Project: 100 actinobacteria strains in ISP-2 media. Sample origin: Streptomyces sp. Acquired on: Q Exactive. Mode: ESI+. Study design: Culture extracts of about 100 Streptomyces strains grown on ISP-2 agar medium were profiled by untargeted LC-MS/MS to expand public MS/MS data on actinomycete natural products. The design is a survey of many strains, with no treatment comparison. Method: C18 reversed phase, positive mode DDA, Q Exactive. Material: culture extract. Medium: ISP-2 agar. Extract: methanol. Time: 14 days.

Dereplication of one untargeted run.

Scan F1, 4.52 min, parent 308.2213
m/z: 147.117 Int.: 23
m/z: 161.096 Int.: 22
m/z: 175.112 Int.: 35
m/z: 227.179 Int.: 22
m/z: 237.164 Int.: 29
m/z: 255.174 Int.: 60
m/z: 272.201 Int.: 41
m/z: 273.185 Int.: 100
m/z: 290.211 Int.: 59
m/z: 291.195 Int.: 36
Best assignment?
Fragments: 290.211 C18H28NO2+, 273.185 C18H25O2+, 255.174 C18H23O+. Composition C18H30NO3+; not identified further. Confidence 1.00.

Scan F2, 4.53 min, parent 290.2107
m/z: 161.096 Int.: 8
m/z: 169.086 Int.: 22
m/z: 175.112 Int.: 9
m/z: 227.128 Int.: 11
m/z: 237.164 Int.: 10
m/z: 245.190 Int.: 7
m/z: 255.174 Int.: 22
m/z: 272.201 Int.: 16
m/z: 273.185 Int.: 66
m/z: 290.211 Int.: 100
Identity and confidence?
Main product ions: 273.185 C18H25O2+, 255.174 C18H23O+. Composition C18H28NO2+; not identified further. Confidence 1.00. Possibly an in-source product of F1.

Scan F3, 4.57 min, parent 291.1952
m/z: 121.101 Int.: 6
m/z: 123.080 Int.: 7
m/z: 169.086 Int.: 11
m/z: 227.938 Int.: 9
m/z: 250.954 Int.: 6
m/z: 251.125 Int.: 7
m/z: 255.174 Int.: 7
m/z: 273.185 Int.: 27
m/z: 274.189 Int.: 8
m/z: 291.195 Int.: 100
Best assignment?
Fragments: 273.185 C18H25O2+, 255.174 C18H23O+, 169.086 C9H13O3+. Composition C18H27O3+; not identified further. Confidence 1.00. Co-elutes with F1, which gives this ion as a fragment: possibly formed in the source.
